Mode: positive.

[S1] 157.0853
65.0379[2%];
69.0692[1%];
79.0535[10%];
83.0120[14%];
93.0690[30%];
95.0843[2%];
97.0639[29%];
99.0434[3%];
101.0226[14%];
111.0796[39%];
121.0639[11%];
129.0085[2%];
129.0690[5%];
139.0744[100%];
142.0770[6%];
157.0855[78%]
Ion formula C8H13O3+; adduct and structure open. Confidence 1.00. Elutes at 147 s.
Peak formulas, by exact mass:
- 157.0855 = precursor
- 139.0744 = C8H11O2+
- 121.0639 = C8H9O+
- 111.0796 = C7H11O+
- 101.0226 = C4H5O3+
- 97.0639 = C6H9O+
- 93.0690 = C7H9+
- 83.0120 = C4H3O2+
- 79.0535 = C6H7+

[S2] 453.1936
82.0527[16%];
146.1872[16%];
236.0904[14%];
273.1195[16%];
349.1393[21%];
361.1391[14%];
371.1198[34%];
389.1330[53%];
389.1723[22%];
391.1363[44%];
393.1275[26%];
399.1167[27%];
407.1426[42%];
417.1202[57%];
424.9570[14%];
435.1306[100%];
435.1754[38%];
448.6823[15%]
No annotation. Elutes at 150 s.

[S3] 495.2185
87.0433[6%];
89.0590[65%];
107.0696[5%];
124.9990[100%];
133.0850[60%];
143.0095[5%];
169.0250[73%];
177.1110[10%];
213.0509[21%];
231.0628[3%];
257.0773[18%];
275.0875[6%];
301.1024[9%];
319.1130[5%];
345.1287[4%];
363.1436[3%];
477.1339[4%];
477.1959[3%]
Likely formula C18H39O13P ([M+H]+, ion C18H40O13P+). Confidence 0.98. Elutes at 174 s.
Peak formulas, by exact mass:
- 345.1287 = C12H26O9P+
- 319.1130 = C10H24O9P+
- 301.1024 = C10H22O8P+
- 275.0875 = C8H20O8P+
- 257.0773 = C8H18O7P+
- 213.0509 = C6H14O6P+
- 177.1110 = C8H17O4+
- 169.0250 = C4H10O5P+
- 143.0095 = C2H8O5P+
- 133.0850 = C6H13O3+
- 124.9990 = C2H6O4P+
- 107.0696 = C4H11O3+
- 89.0590 = C4H9O2+
- 87.0433 = C4H7O2+
Structure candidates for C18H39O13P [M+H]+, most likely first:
- O=P(O)(O)OCCOCCOCCOCCOCCOCCOCCOCCOCCO (in silico), p=0.19
- tris[2-[2-(2-hydroxyethoxy)ethoxy]ethyl] phosphate, O=P(OCCOCCOCCO)(OCCOCCOCCO)OCCOCCOCCO, p=0.05
- not listed, p=0.76

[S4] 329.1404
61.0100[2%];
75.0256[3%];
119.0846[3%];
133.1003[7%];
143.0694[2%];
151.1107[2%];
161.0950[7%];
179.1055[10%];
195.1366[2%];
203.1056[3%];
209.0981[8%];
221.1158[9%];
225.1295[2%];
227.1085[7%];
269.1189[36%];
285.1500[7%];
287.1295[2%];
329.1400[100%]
Level 4: C16H24O5S | [M+H]+. Elutes at 183 s.
Peak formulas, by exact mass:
- 329.1400 = precursor
- 287.1295 = C14H23O4S+
- 285.1500 = C15H25O3S+
- 269.1189 = C14H21O3S+
- 227.1085 = C12H19O2S+
- 225.1295 = C13H21OS+
- 221.1158 = C13H17O3+
- 209.0981 = C12H17OS+
- 203.1056 = C13H15O2+
- 195.1366 = C12H19O2+
- 179.1055 = C11H15O2+
- 161.0950 = C11H13O+
- 151.1107 = C10H15O+
- 143.0694 = C7H11O3+
- 133.1003 = C10H13+
- 119.0846 = C9H11+
- 75.0256 = C3H7S+
- 61.0100 = C2H5S+

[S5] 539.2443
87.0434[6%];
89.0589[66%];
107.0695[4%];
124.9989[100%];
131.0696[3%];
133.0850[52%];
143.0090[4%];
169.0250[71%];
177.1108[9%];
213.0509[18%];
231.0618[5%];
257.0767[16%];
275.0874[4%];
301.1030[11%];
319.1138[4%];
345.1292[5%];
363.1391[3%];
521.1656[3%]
Likely formula C20H43O14P ([M+H]+, ion C20H44O14P+). Likely class: Organic phosphoric acids and derivatives. Confidence 0.94. Elutes at 188 s.
Peak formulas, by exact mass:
- 345.1292 = C12H26O9P+
- 301.1030 = C10H22O8P+
- 275.0874 = C8H20O8P+
- 257.0767 = C8H18O7P+
- 231.0618 = C6H16O7P+
- 213.0509 = C6H14O6P+
- 177.1108 = C8H17O4+
- 169.0250 = C4H10O5P+
- 143.0090 = C2H8O5P+
- 133.0850 = C6H13O3+
- 124.9989 = C2H6O4P+
- 107.0695 = C4H11O3+
- 89.0589 = C4H9O2+
- 87.0434 = C4H7O2+
Structure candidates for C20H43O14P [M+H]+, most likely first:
- O=P(O)(O)OCCOCCOCCOCCOCCOCCOCCOCCOCCOCCO (in silico), p=0.09
- O=P(O)(OCCOCCOCCOCCOCCO)OCCOCCOCCOCCOCCO (in silico), p=0.08
- not listed, p=0.83

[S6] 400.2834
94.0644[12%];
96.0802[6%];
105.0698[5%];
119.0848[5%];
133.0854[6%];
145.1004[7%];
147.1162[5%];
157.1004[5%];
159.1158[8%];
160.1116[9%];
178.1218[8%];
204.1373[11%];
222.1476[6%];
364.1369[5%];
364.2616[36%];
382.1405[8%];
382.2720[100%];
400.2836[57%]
Likely formula C25H37NO3 ([M+H]+, ion C25H38NO3+). Confidence 0.83. Elutes at 213 s.
Peak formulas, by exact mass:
- 400.2836 = precursor
- 382.2720 = C25H36NO2+
- 364.2616 = C25H34NO+
- 222.1476 = C13H20NO2+
- 204.1373 = C13H18NO+
- 178.1218 = C11H16NO+
- 160.1116 = C11H14N+
- 159.1158 = C12H15+
- 157.1004 = C12H13+
- 147.1162 = C11H15+
- 145.1004 = C11H13+
- 119.0848 = C9H11+
- 105.0698 = C8H9+
- 96.0802 = C6H10N+
- 94.0644 = C6H8N+

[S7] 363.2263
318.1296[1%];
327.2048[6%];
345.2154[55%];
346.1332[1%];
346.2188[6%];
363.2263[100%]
Likely formula C20H30N2O4 ([M+H]+, ion C20H31N2O4+). Confidence 0.74. Elutes at 228 s.
Peak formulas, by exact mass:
- 363.2263 = precursor
- 345.2154 = C20H29N2O3+
- 327.2048 = C20H27N2O2+

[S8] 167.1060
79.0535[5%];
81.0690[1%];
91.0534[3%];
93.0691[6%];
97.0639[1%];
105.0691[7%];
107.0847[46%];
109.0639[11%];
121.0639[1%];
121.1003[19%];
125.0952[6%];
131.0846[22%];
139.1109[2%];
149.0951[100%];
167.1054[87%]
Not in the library, but it fragments like Anatoxin A (CC(=O)C1=CCCC2CCC1N2) offset by +0.9840 = +O -HN. That gives C10H14O2 ([M+H]+). Probably NH replaced by O (such as amide to acid); the site is not known. The formula is firmer than the structure. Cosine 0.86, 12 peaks. Elutes at 256 s.
Peak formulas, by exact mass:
- 167.1054 = precursor
- 149.0951 = C10H13O+
- 131.0846 = C10H11+
- 125.0952 = C8H13O+
- 121.1003 = C9H13+
- 121.0639 = C8H9O+
- 109.0639 = C7H9O+
- 107.0847 = C8H11+
- 105.0691 = C8H9+
- 93.0691 = C7H9+
- 91.0534 = C7H7+
- 81.0690 = C6H9+
- 79.0535 = C6H7+

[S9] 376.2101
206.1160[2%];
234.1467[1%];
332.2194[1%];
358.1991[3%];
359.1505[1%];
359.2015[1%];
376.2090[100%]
Likely formula C21H29NO5 ([M+H]+, ion C21H30NO5+). Confidence 0.78. Elutes at 260 s.
Peak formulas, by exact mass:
- 376.2090 = precursor
- 358.1991 = C21H28NO4+
- 332.2194 = C20H30NO3+
- 234.1467 = C14H20NO2+
- 206.1160 = C12H16NO2+
Structure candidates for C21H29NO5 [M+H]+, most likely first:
- CCC1C2C(CCCN3C(C4CCC(=O)O4)CCC23)OC12C=C(C)C(=O)O2, p=0.46
- not listed, p=0.54

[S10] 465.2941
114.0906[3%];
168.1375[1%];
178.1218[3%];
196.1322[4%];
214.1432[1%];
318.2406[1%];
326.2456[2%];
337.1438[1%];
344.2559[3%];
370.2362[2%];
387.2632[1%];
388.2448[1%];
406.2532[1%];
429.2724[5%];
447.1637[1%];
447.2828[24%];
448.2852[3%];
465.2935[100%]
Ion formula C25H41N2O6+; adduct and structure open. Confidence 0.98. Elutes at 269 s.
Peak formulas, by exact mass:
- 465.2935 = precursor
- 447.2828 = C25H39N2O5+
- 429.2724 = C25H37N2O4+
- 388.2448 = C23H34NO4+
- 370.2362 = C23H32NO3+
- 344.2559 = C22H34NO2+
- 326.2456 = C22H32NO+
- 318.2406 = C20H32NO2+
- 214.1432 = C11H20NO3+
- 196.1322 = C11H18NO2+
- 178.1218 = C11H16NO+
- 168.1375 = C10H18NO+
- 114.0906 = C6H12NO+

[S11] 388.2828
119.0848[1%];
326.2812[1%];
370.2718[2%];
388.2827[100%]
Ion formula C24H38NO3+; adduct and structure open. Confidence 0.99. Elutes at 278 s.
Peak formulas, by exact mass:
- 388.2827 = precursor
- 370.2718 = C24H36NO2+
- 326.2812 = C23H36N+
- 119.0848 = C9H11+

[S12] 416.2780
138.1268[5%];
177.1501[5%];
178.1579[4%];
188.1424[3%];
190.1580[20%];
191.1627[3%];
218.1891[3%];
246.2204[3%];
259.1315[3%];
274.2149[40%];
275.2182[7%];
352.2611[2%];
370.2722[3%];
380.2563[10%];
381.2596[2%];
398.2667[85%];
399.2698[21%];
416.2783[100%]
Likely formula C25H37NO4 ([M+H]+, ion C25H38NO4+). Confidence 0.92. Elutes at 279 s.
Peak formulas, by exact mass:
- 416.2783 = precursor
- 398.2667 = C25H36NO3+
- 380.2563 = C25H34NO2+
- 274.2149 = C18H28NO+
- 218.1891 = C15H24N+
- 190.1580 = C13H20N+
- 178.1579 = C12H20N+
- 138.1268 = C9H16N+
Structure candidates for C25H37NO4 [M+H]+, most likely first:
- Cytochrysin B, CC1=CC2C=C(C)C(C)C3C(CC(C)C)NC(=O)C23OC(=O)C=CC(O)CC(C)C1, p=0.07
- Phomacin C, CC1=CC2C=C(C)C(C)C3C(CC(C)C)NC(=O)C23C(=O)C=CC(O)CC(CO)C1, p=0.05
- not listed, p=0.88

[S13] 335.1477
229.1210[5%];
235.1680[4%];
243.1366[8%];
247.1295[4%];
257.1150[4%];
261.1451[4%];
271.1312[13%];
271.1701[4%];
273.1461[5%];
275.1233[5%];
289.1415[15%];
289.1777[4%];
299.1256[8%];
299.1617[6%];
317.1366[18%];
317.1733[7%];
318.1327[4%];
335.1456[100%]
Ion formula C18H23O6+; adduct and structure open. Confidence 1.00. Elutes at 294 s.
Peak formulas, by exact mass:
- 335.1456 = precursor
- 317.1366 = C18H21O5+
- 299.1256 = C18H19O4+
- 289.1415 = C17H21O4+
- 273.1461 = C17H21O3+
- 271.1312 = C17H19O3+
- 257.1150 = C16H17O3+
- 243.1366 = C16H19O2+
- 235.1680 = C15H23O2+
- 229.1210 = C15H17O2+

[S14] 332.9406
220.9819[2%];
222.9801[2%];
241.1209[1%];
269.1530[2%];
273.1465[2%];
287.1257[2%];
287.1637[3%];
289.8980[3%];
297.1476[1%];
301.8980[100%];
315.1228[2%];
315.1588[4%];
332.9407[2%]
Unassigned. Elutes at 311 s.

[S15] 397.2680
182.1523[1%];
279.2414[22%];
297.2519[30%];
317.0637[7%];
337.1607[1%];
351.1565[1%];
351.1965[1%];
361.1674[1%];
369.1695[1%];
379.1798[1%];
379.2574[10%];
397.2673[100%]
Best ion formula, uncertain: C21H37N2O5+. Confidence 0.57. Elutes at 313 s.
Peak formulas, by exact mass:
- 397.2673 = precursor
- 379.2574 = C21H35N2O4+
- 297.2519 = C17H33N2O2+
- 279.2414 = C17H31N2O+

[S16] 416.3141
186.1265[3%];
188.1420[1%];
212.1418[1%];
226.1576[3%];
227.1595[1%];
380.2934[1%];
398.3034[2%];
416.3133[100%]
Ion formula C26H42NO3+; adduct and structure open. Confidence 1.00. Elutes at 319 s.
Peak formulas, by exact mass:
- 416.3133 = precursor
- 398.3034 = C26H40NO2+
- 380.2934 = C26H38NO+
- 226.1576 = C16H20N+
- 212.1418 = C15H18N+
- 188.1420 = C13H18N+
- 186.1265 = C13H16N+

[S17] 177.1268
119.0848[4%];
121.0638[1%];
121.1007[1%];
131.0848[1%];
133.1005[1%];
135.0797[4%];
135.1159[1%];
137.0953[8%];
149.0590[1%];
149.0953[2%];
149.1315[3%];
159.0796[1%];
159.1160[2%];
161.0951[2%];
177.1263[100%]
Ion formula C12H17O+; adduct and structure open. Confidence 0.98. Elutes at 349 s.
Peak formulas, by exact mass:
- 177.1263 = precursor
- 161.0951 = C11H13O+
- 159.1160 = C12H15+
- 149.1315 = C11H17+
- 149.0953 = C10H13O+
- 137.0953 = C9H13O+
- 135.1159 = C10H15+
- 135.0797 = C9H11O+
- 133.1005 = C10H13+
- 131.0848 = C10H11+
- 121.1007 = C9H13+
- 121.0638 = C8H9O+
- 119.0848 = C9H11+

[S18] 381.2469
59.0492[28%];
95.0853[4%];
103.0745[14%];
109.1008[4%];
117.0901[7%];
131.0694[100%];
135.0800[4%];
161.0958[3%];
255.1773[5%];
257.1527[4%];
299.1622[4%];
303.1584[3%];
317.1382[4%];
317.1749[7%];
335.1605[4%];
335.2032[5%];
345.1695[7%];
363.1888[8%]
Ion formula C18H37O8+; adduct and structure open. Confidence 0.97. Elutes at 349 s.
Peak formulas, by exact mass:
- 335.2032 = C16H31O7+
- 131.0694 = C6H11O3+
- 117.0901 = C6H13O2+
- 103.0745 = C5H11O2+
- 95.0853 = C7H11+
- 59.0492 = C3H7O+

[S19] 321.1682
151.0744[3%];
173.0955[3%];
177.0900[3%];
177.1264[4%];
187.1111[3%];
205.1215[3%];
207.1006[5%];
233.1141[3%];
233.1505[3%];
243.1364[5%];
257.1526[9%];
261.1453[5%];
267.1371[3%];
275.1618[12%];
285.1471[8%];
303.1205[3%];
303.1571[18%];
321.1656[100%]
Likely formula C18H24O5 ([M+H]+, ion C18H25O5+). Confidence 0.83. Elutes at 357 s.
Peak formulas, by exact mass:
- 321.1656 = precursor
- 303.1571 = C18H23O4+
- 285.1471 = C18H21O3+
- 275.1618 = C17H23O3+
- 267.1371 = C18H19O2+
- 257.1526 = C17H21O2+
- 243.1364 = C16H19O2+
- 207.1006 = C12H15O3+
- 205.1215 = C13H17O2+
- 187.1111 = C13H15O+
- 177.1264 = C12H17O+
- 177.0900 = C11H13O2+
- 173.0955 = C12H13O+
- 151.0744 = C9H11O2+

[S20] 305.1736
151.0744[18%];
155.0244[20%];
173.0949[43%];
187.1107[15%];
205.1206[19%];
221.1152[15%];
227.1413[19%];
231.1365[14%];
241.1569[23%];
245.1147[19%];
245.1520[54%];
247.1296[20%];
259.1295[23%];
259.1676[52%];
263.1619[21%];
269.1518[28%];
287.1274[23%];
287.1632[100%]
Ion formula C18H25O4+; adduct and structure open. Confidence 1.00. Elutes at 392 s.
Peak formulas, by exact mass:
- 287.1632 = C18H23O3+
- 269.1518 = C18H21O2+
- 263.1619 = C16H23O3+
- 259.1676 = C17H23O2+
- 245.1520 = C16H21O2+
- 245.1147 = C15H17O3+
- 241.1569 = C17H21O+
- 231.1365 = C15H19O2+
- 227.1413 = C16H19O+
- 221.1152 = C13H17O3+
- 205.1206 = C13H17O2+
- 187.1107 = C13H15O+
- 173.0949 = C12H13O+
- 151.0744 = C9H11O2+

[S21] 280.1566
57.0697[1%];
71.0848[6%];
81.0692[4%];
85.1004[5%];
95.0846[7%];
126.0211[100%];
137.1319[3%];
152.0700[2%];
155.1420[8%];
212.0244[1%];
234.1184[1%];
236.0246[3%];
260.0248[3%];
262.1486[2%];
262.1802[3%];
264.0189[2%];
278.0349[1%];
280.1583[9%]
Likely formula C12H25NO4S ([M+H]+, ion C12H26NO4S+). Likely class: Fatty Acyls. Confidence 0.98. Elutes at 395 s.
Peak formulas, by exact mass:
- 280.1583 = precursor
- 155.1420 = C10H19O+
- 126.0211 = C2H8NO3S+
- 95.0846 = C7H11+
- 85.1004 = C6H13+
- 81.0692 = C6H9+
- 71.0848 = C5H11+

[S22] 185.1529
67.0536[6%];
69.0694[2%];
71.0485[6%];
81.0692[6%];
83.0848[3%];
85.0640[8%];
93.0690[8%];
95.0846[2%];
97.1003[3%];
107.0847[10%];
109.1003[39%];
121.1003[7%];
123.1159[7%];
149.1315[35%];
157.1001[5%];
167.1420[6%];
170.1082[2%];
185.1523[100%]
Likely formula C11H20O2 ([M+H]+, ion C11H21O2+). Confidence 0.91. Elutes at 401 s.
Peak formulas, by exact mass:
- 185.1523 = precursor
- 167.1420 = C11H19O+
- 149.1315 = C11H17+
- 123.1159 = C9H15+
- 121.1003 = C9H13+
- 109.1003 = C8H13+
- 107.0847 = C8H11+
- 97.1003 = C7H13+
- 95.0846 = C7H11+
- 93.0690 = C7H9+
- 85.0640 = C5H9O+
- 83.0848 = C6H11+
- 81.0692 = C6H9+
- 71.0485 = C4H7O+
- 69.0694 = C5H9+
- 67.0536 = C5H7+

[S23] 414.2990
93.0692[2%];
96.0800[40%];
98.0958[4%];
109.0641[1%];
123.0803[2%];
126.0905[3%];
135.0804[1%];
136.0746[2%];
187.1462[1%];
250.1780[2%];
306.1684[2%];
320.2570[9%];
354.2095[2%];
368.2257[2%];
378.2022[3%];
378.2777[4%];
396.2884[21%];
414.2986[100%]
Ion formula C26H40NO3+; adduct and structure open. Confidence 0.99. Elutes at 408 s.
Peak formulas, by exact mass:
- 414.2986 = precursor
- 396.2884 = C26H38NO2+
- 378.2777 = C26H36NO+
- 320.2570 = C20H34NO2+
- 250.1780 = C15H24NO2+
- 136.0746 = C8H10NO+
- 126.0905 = C7H12NO+
- 123.0803 = C8H11O+
- 98.0958 = C6H12N+
- 96.0800 = C6H10N+
- 93.0692 = C7H9+

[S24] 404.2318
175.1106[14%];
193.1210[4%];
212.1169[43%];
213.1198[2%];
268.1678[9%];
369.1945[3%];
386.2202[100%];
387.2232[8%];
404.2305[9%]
Likely formula C25H29N3O2 ([M+H]+, ion C25H30N3O2+). Likely class: Benzene and substituted derivatives. Confidence 0.95. Elutes at 416 s.
Peak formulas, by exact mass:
- 404.2305 = precursor
- 386.2202 = C25H28N3O+
- 268.1678 = C18H22NO+
- 212.1169 = C13H14N3+
- 175.1106 = C12H15O+

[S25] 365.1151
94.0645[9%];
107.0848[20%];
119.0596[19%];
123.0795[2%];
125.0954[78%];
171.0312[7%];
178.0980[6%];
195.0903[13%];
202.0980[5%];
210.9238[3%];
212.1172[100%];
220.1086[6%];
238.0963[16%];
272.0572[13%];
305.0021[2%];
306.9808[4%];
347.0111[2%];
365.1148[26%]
Likely formula C20H17ClN4O ([M+H]+, ion C20H18ClN4O+). Likely class: Benzene and substituted derivatives. Confidence 0.97. Elutes at 438 s.
Peak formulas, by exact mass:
- 365.1148 = precursor
- 272.0572 = C14H11ClN3O+
- 238.0963 = C14H12N3O+
- 212.1172 = C13H14N3+
- 195.0903 = C13H11N2+
- 171.0312 = C7H8ClN2O+
- 125.0954 = C8H13O+
- 119.0596 = C7H7N2+
- 107.0848 = C8H11+
- 94.0645 = C6H8N+
Structure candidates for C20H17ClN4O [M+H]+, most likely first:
- O=C(NC(=Nc1ccccc1)Nc1ccccc1)Nc1ccc(Cl)cc1 (in silico), p=0.12
- not listed, p=0.88

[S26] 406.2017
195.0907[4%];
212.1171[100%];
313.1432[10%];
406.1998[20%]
Ion formula C26H24N5+; adduct and structure open. Likely class: Benzene and substituted derivatives. Confidence 0.98. Elutes at 440 s.
Peak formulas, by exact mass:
- 406.1998 = precursor
- 313.1432 = C20H17N4+
- 212.1171 = C13H14N3+
- 195.0907 = C13H11N2+

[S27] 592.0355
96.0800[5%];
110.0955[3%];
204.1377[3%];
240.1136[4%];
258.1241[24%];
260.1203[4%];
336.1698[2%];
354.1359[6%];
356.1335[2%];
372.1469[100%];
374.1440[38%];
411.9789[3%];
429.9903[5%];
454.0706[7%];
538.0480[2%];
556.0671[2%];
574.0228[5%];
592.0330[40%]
Unknown. Elutes at 453 s.

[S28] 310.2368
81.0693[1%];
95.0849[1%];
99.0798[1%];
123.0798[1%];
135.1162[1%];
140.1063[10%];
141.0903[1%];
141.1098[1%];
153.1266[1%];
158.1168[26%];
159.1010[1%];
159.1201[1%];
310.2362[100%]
Ion formula C18H32NO3+; adduct and structure open. Confidence 0.99. Elutes at 471 s.
Peak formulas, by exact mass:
- 310.2362 = precursor
- 158.1168 = C8H16NO2+
- 141.0903 = C8H13O2+
- 140.1063 = C8H14NO+
- 123.0798 = C8H11O+

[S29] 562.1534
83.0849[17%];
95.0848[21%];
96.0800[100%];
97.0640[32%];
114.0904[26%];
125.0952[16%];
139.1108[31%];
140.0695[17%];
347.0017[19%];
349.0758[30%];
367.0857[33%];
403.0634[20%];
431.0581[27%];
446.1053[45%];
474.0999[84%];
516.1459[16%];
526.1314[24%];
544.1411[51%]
Level 4: C26H28NO13+. Elutes at 500 s.
Peak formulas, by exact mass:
- 544.1411 = C26H26NO12+
- 526.1314 = C26H24NO11+
- 516.1459 = C25H26NO11+
- 474.0999 = C22H20NO11+
- 446.1053 = C21H20NO10+
- 431.0581 = C20H15O11+
- 403.0634 = C19H15O10+
- 367.0857 = C13H19O12+
- 349.0758 = C16H15NO8+•
- 140.0695 = C7H10NO2+
- 139.1108 = C9H15O+
- 125.0952 = C8H13O+
- 114.0904 = C6H12NO+
- 97.0640 = C6H9O+
- 96.0800 = C6H10N+
- 95.0848 = C7H11+
- 83.0849 = C6H11+

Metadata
Source given for the study: environmental samples
MS platform: LTQ Orbitrap Elite
Sample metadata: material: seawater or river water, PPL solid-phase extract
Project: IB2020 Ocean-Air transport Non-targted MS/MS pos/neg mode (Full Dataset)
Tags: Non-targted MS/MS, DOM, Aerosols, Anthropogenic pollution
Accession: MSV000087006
